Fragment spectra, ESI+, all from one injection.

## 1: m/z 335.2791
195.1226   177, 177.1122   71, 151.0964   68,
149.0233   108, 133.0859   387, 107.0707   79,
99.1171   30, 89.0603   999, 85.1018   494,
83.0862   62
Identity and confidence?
Fragments: 195.1226 C8H19O5+, 107.0707 C4H11O3+, 85.1018 C6H13+. C18H39O5+; most likely C18H38O5 as [M+H]+. No structure assigned. Class: Organooxygen compounds. (p = 0.98). tR 1312 s.
Chance of each structure for C18H38O5 [M+H]+: 0.30 2-[2-[2-(2-decoxyethoxy)ethoxy]ethoxy]ethanol, CCCCCCCCCCOCCOCCOCCOCCO; 0.07 2-[2-[2-[2-(3-methylnonoxy)ethoxy]ethoxy]ethoxy]ethanol, CCCCCCC(C)CCOCCOCCOCCOCCO; 0.06 2-[2-[2-[2-(8-methylnonoxy)ethoxy]ethoxy]ethoxy]ethanol, CC(C)CCCCCCCOCCOCCOCCOCCO; 0.03 2-[2-[2-[2-(7-methylnonoxy)ethoxy]ethoxy]ethoxy]ethanol, CCC(C)CCCCCCOCCOCCOCCOCCO; 0.54 something else

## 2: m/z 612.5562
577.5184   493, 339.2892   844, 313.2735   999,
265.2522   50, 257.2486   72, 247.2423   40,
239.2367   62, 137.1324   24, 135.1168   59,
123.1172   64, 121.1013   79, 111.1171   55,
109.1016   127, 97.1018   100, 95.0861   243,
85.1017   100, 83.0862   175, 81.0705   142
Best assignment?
Fragments: 109.1016 C8H13+, 95.0861 C7H11+, 83.0862 C6H11+, 81.0705 C6H9+. Head-group and chain ions give diacylglycerol: DG 16:0_18:1, C37H70O5, [M+NH4]+. tR 1356 s.

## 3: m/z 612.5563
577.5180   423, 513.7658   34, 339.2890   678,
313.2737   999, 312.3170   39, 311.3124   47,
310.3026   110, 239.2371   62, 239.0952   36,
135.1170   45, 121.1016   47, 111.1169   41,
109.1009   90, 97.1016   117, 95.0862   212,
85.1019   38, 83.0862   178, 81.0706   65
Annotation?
Fragments: 95.0862 C7H11+, 83.0862 C6H11+. diacylglycerol; DG 16:0_18:1; C37H70O5; [M+NH4]+. tR 1339 s.

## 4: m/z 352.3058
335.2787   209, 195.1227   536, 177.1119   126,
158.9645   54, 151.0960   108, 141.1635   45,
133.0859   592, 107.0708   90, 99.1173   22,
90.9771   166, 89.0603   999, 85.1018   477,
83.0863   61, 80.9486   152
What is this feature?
Assigned ions: 195.1227 C8H19O5+, 141.1635 C10H21+, 107.0708 C4H11O3+, 85.1018 C6H13+, 83.0863 C6H11+. C18H42NO5+; most likely C18H38O5 as [M+NH4]+. No structure assigned. (p = 0.98). tR 1335 s.
Chance of each structure for C18H38O5 [M+NH4]+: 0.20 2-[2-[2-(2-decoxyethoxy)ethoxy]ethoxy]ethanol, CCCCCCCCCCOCCOCCOCCOCCO; 0.05 2-[2-[2-[2-(8-methylnonoxy)ethoxy]ethoxy]ethoxy]ethanol, CC(C)CCCCCCCOCCOCCOCCOCCO; 0.75 something else

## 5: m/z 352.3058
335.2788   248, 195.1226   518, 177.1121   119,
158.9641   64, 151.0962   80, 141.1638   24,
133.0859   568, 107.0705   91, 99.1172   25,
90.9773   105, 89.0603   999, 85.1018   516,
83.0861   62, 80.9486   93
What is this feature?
Main product ions: 195.1226 C8H19O5+, 151.0962 C6H15O4+, 107.0705 C4H11O3+, 85.1018 C6H13+, 83.0861 C6H11+. C18H42NO5+; most likely C18H38O5 as [M+NH4]+. No structure assigned. Class: Organooxygen compounds. (p = 0.98). tR 1317 s.
Chance of each structure for C18H38O5 [M+NH4]+: 0.20 2-[2-[2-(2-decoxyethoxy)ethoxy]ethoxy]ethanol, CCCCCCCCCCOCCOCCOCCOCCO; 0.05 2-[2-[2-[2-(8-methylnonoxy)ethoxy]ethoxy]ethoxy]ethanol, CC(C)CCCCCCCOCCOCCOCCOCCO; 0.75 something else

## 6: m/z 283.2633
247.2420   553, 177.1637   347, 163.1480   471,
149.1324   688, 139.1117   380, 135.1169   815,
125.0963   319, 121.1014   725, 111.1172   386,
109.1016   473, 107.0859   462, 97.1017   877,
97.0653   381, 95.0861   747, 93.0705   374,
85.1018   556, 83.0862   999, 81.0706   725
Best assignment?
The ion is C18H35O2+. (p = 1.00). tR 1341 s.

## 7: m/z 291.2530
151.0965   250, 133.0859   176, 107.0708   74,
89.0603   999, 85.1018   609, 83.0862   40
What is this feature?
Peaks explained: 151.0965 C6H15O4+, 107.0708 C4H11O3+, 85.1018 C6H13+. C16H35O4+; most likely C16H34O4 as [M+H]+. No structure assigned. (p = 1.00). tR 1348 s.
Chance of each structure for C16H34O4 [M+H]+: 0.30 2-[2-(2-decoxyethoxy)ethoxy]ethanol, CCCCCCCCCCOCCOCCOCCO; 0.16 2-[2-[2-(8-methylnonoxy)ethoxy]ethoxy]ethanol, CC(C)CCCCCCCOCCOCCOCCO; 0.06 2-[2-[2-(7-methylnonoxy)ethoxy]ethoxy]ethanol, CCC(C)CCCCCCOCCOCCOCCO; 0.06 2-[2-[2-(3-methylnonoxy)ethoxy]ethoxy]ethanol, CCCCCCC(C)CCOCCOCCOCCO; 0.42 something else

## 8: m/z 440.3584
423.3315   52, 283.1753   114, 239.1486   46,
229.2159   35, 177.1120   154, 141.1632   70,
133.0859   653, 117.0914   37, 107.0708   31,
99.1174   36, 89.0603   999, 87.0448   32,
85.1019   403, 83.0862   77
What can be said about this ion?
Fragments: 133.0859 C6H13O3+, 89.0603 C4H9O2+. C22H50NO7+; most likely C22H46O7 as [M+NH4]+. No structure assigned. Class: Organooxygen compounds. (p = 0.99). tR 1326 s.
Chance of each structure for C22H46O7 [M+NH4]+: 0.45 CCCCCCCCCCOCCOCCOCCOCCOCCOCCO; 0.06 CC(C)CCCCCCCOCCOCCOCCOCCOCCOCCO; 0.49 something else

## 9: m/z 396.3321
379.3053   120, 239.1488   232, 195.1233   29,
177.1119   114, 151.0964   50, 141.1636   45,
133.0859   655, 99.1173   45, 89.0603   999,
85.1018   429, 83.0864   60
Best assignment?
Fragment formulas: 239.1488 C10H23O6+, 177.1119 C8H17O4+, 133.0859 C6H13O3+, 89.0603 C4H9O2+, 85.1018 C6H13+, 83.0864 C6H11+. C20H46NO6+; most likely C20H42O6 as [M+NH4]+. No structure assigned. Class: Organooxygen compounds. (p = 0.97). tR 1353 s.
Chance of each structure for C20H42O6 [M+NH4]+: 0.52 2-[2-[2-[2-(2-decoxyethoxy)ethoxy]ethoxy]ethoxy]ethanol, CCCCCCCCCCOCCOCCOCCOCCOCCO; 0.06 CCCCC(C)CCCCOCCOCCOCCOCCOCCO; 0.05 CCCCCCC(C)CCOCCOCCOCCOCCOCCO; 0.04 CC(C)CCCCCCCOCCOCCOCCOCCOCCO; 0.04 CCCCCC(C)CCCOCCOCCOCCOCCOCCO; 0.29 something else

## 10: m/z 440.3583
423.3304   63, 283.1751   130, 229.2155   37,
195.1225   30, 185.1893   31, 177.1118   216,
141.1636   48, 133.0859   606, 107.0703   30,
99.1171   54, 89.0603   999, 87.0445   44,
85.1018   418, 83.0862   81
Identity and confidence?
Fragment formulas: 133.0859 C6H13O3+, 89.0603 C4H9O2+. C22H50NO7+; most likely C22H46O7 as [M+NH4]+. No structure assigned. Class: Organooxygen compounds. (p = 0.99). tR 1308 s.
Chance of each structure for C22H46O7 [M+NH4]+: 0.45 CCCCCCCCCCOCCOCCOCCOCCOCCOCCO; 0.06 CC(C)CCCCCCCOCCOCCOCCOCCOCCOCCO; 0.49 something else

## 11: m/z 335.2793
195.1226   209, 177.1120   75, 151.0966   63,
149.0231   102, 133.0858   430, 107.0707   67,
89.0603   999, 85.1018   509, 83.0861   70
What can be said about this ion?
Main product ions: 195.1226 C8H19O5+, 151.0966 C6H15O4+, 107.0707 C4H11O3+, 85.1018 C6H13+, 83.0861 C6H11+. C18H39O5+; most likely C18H38O5 as [M+H]+. No structure assigned. (p = 0.98). tR 1349 s.
Chance of each structure for C18H38O5 [M+H]+: 0.30 2-[2-[2-(2-decoxyethoxy)ethoxy]ethoxy]ethanol, CCCCCCCCCCOCCOCCOCCOCCO; 0.07 2-[2-[2-[2-(3-methylnonoxy)ethoxy]ethoxy]ethoxy]ethanol, CCCCCCC(C)CCOCCOCCOCCOCCO; 0.06 2-[2-[2-[2-(8-methylnonoxy)ethoxy]ethoxy]ethoxy]ethanol, CC(C)CCCCCCCOCCOCCOCCOCCO; 0.03 2-[2-[2-[2-(7-methylnonoxy)ethoxy]ethoxy]ethoxy]ethanol, CCC(C)CCCCCCOCCOCCOCCOCCO; 0.54 something else

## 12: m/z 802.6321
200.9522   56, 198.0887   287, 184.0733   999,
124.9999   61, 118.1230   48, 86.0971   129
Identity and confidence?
Fragment formulas: 198.0887 C6H17NO4P+, 184.0733 C5H15NO4P+, 124.9999 C2H6O4P+, 118.1230 C6H16NO+, 86.0971 C5H12N+. phosphatidylcholine; PC 37:1; C45H88NO8P; [M+H]+. tR 1350 s.

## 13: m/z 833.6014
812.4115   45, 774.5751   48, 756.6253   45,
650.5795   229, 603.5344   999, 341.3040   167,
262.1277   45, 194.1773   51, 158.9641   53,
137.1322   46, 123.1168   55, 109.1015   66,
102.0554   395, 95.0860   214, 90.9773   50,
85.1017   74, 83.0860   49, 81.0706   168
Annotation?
The ion is C47H87NaO8P+. This ion alone may not settle the call. (p = 0.92). tR 1326 s.

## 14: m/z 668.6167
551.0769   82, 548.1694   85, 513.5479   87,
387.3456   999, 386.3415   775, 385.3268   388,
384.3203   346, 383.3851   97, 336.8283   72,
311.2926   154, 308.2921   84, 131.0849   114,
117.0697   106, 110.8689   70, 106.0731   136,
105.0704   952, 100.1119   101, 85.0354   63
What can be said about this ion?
Unknown. tR 1348 s.

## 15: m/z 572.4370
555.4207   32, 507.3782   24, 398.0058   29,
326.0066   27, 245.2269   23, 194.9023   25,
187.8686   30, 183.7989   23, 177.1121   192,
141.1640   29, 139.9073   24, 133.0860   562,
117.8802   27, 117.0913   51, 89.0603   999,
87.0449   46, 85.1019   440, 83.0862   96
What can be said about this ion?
Assigned ions: 133.0860 C6H13O3+, 89.0603 C4H9O2+. C28H62NO10+; most likely C28H58O10 as [M+NH4]+. No structure assigned. (p = 0.96). tR 1309 s.
Chance of each structure for C28H58O10 [M+NH4]+: 0.40 CCCCCCCCCCOCCOCCOCCOCCOCCOCCOCCOCCOCCO; 0.05 CC(C)CCCCCCCOCCOCCOCCOCCOCCOCCOCCOCCOCCO; 0.55 something else

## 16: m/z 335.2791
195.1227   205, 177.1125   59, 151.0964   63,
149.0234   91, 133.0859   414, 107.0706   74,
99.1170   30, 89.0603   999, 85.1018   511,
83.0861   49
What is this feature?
Fragments: 195.1227 C8H19O5+, 151.0964 C6H15O4+, 107.0706 C4H11O3+, 85.1018 C6H13+. C18H39O5+; most likely C18H38O5 as [M+H]+. No structure assigned. Class: Organooxygen compounds. (p = 0.98). tR 1331 s.
Chance of each structure for C18H38O5 [M+H]+: 0.30 2-[2-[2-(2-decoxyethoxy)ethoxy]ethoxy]ethanol, CCCCCCCCCCOCCOCCOCCOCCO; 0.07 2-[2-[2-[2-(3-methylnonoxy)ethoxy]ethoxy]ethoxy]ethanol, CCCCCCC(C)CCOCCOCCOCCOCCO; 0.06 2-[2-[2-[2-(8-methylnonoxy)ethoxy]ethoxy]ethoxy]ethanol, CC(C)CCCCCCCOCCOCCOCCOCCO; 0.03 2-[2-[2-[2-(7-methylnonoxy)ethoxy]ethoxy]ethoxy]ethanol, CCC(C)CCCCCCOCCOCCOCCOCCO; 0.54 something else

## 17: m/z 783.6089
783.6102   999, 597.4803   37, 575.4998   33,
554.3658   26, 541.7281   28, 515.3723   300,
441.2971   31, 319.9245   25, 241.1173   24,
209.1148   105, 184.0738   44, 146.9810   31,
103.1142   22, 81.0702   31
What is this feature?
No confident match or formula. tR 1351 s.

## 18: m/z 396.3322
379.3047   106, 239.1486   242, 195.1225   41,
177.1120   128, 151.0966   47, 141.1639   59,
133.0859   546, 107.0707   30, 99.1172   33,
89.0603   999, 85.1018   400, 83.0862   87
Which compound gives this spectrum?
Main product ions: 133.0859 C6H13O3+, 89.0603 C4H9O2+. C20H46NO6+; most likely C20H42O6 as [M+NH4]+. No structure assigned. (p = 0.97). tR 1334 s.
Chance of each structure for C20H42O6 [M+NH4]+: 0.52 2-[2-[2-[2-(2-decoxyethoxy)ethoxy]ethoxy]ethoxy]ethanol, CCCCCCCCCCOCCOCCOCCOCCOCCO; 0.06 CCCCC(C)CCCCOCCOCCOCCOCCOCCO; 0.05 CCCCCCC(C)CCOCCOCCOCCOCCOCCO; 0.04 CC(C)CCCCCCCOCCOCCOCCOCCOCCO; 0.04 CCCCCC(C)CCCOCCOCCOCCOCCOCCO; 0.29 something else

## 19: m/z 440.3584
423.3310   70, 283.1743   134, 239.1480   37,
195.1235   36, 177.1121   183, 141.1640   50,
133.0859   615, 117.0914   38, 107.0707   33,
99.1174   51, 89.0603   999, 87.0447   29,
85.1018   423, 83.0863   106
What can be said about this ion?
C22H50NO7+; most likely C22H46O7 as [M+NH4]+. No structure assigned. (p = 0.99). tR 1343 s.
Chance of each structure for C22H46O7 [M+NH4]+: 0.45 CCCCCCCCCCOCCOCCOCCOCCOCCOCCO; 0.06 CC(C)CCCCCCCOCCOCCOCCOCCOCCOCCO; 0.49 something else

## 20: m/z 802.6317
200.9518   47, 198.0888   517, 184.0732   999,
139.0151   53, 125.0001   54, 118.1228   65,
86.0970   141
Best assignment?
Level 3: PC 37:1 | C45H88NO8P | [M+H]+. tR 1312 s.

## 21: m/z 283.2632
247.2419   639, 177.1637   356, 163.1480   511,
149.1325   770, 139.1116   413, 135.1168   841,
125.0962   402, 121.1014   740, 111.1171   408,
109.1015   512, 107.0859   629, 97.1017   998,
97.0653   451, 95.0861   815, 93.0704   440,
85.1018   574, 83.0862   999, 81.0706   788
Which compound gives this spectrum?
Fragment formulas: 135.1168 C10H15+, 97.1017 C7H13+, 95.0861 C7H11+, 83.0862 C6H11+. The ion is C18H35O2+. (p = 1.00). tR 1306 s.

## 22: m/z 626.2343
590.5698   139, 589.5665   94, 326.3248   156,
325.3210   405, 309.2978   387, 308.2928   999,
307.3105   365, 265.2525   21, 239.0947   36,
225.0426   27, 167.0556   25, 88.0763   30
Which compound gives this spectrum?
No annotation. tR 1301 s.

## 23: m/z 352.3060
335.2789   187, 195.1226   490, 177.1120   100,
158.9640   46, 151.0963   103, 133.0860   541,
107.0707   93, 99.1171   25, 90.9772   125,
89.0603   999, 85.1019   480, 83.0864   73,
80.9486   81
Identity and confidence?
Fragment formulas: 195.1226 C8H19O5+, 151.0963 C6H15O4+, 107.0707 C4H11O3+, 85.1019 C6H13+, 83.0864 C6H11+. C18H42NO5+; most likely C18H38O5 as [M+NH4]+. No structure assigned. Class: Organooxygen compounds. (p = 0.98). tR 1353 s.
Chance of each structure for C18H38O5 [M+NH4]+: 0.20 2-[2-[2-(2-decoxyethoxy)ethoxy]ethoxy]ethanol, CCCCCCCCCCOCCOCCOCCOCCO; 0.05 2-[2-[2-[2-(8-methylnonoxy)ethoxy]ethoxy]ethoxy]ethanol, CC(C)CCCCCCCOCCOCCOCCOCCO; 0.75 something else

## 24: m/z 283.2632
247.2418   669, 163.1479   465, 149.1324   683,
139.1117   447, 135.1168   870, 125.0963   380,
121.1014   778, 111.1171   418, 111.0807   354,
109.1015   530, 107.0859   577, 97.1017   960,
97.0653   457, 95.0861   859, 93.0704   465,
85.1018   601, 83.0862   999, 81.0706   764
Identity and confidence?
Fragment formulas: 135.1168 C10H15+, 97.1017 C7H13+, 95.0861 C7H11+, 83.0862 C6H11+. The ion is C18H35O2+. (p = 1.00). tR 1324 s.

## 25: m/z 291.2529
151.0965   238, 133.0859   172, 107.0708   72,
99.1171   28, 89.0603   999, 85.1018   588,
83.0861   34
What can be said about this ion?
C16H35O4+; most likely C16H34O4 as [M+H]+. No structure assigned. Class: Organooxygen compounds. (p = 1.00). tR 1311 s.
Chance of each structure for C16H34O4 [M+H]+: 0.30 2-[2-(2-decoxyethoxy)ethoxy]ethanol, CCCCCCCCCCOCCOCCOCCO; 0.16 2-[2-[2-(8-methylnonoxy)ethoxy]ethoxy]ethanol, CC(C)CCCCCCCOCCOCCOCCO; 0.06 2-[2-[2-(7-methylnonoxy)ethoxy]ethoxy]ethanol, CCC(C)CCCCCCOCCOCCOCCO; 0.06 2-[2-[2-(3-methylnonoxy)ethoxy]ethoxy]ethanol, CCCCCCC(C)CCOCCOCCOCCO; 0.42 something else

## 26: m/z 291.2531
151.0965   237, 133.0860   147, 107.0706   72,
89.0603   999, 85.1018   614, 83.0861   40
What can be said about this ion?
C16H35O4+; most likely C16H34O4 as [M+H]+. No structure assigned. Class: Organooxygen compounds. (p = 1.00). tR 1329 s.
Chance of each structure for C16H34O4 [M+H]+: 0.30 2-[2-(2-decoxyethoxy)ethoxy]ethanol, CCCCCCCCCCOCCOCCOCCO; 0.16 2-[2-[2-(8-methylnonoxy)ethoxy]ethoxy]ethanol, CC(C)CCCCCCCOCCOCCOCCO; 0.06 2-[2-[2-(7-methylnonoxy)ethoxy]ethoxy]ethanol, CCC(C)CCCCCCOCCOCCOCCO; 0.06 2-[2-[2-(3-methylnonoxy)ethoxy]ethoxy]ethanol, CCCCCCC(C)CCOCCOCCOCCO; 0.42 something else

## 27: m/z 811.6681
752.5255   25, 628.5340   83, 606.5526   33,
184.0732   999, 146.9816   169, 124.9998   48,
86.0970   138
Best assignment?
Main product ions: 184.0732 C5H15NO4P+, 124.9998 C2H6O4P+, 86.0970 C5H12N+. [M+H]+ of SM 42:3;O2, C47H91N2O6P. (p = 0.99). tR 1305 s.

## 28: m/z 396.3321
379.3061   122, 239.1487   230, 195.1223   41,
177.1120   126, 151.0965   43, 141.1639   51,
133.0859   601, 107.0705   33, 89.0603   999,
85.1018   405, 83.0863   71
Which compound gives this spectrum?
Assigned ions: 133.0859 C6H13O3+, 89.0603 C4H9O2+. C20H46NO6+; most likely C20H42O6 as [M+NH4]+. No structure assigned. Class: Organooxygen compounds. (p = 0.97). tR 1316 s.
Chance of each structure for C20H42O6 [M+NH4]+: 0.52 2-[2-[2-[2-(2-decoxyethoxy)ethoxy]ethoxy]ethoxy]ethanol, CCCCCCCCCCOCCOCCOCCOCCOCCO; 0.06 CCCCC(C)CCCCOCCOCCOCCOCCOCCO; 0.05 CCCCCCC(C)CCOCCOCCOCCOCCOCCO; 0.04 CC(C)CCCCCCCOCCOCCOCCOCCOCCO; 0.04 CCCCCC(C)CCCOCCOCCOCCOCCOCCO; 0.29 something else

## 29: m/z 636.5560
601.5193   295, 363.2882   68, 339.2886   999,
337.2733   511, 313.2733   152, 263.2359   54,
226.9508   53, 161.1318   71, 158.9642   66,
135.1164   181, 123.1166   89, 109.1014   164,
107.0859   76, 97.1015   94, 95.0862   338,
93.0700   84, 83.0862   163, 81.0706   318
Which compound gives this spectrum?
Fragments: 601.5193 C39H69O4+, 135.1164 C10H15+, 95.0862 C7H11+, 81.0706 C6H9+. Lipid: DG 18:1_18:2 (C39H70O5, [M+NH4]+). Chain lengths come from the fragments; sn-positions and double-bond positions are open. tR 1305 s.

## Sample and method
Source: Homo sapiens
Acquired on: Exactive (Thermo Scientific)
Preparation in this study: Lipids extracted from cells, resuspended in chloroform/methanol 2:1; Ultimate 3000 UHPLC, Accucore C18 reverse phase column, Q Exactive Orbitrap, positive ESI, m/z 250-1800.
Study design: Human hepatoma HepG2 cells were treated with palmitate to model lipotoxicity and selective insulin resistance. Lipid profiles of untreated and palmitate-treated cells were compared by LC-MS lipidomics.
This injection: material: hepatoma cells; strain: HepG2; treatment: untreated control; extract: chloroform/methanol
Title: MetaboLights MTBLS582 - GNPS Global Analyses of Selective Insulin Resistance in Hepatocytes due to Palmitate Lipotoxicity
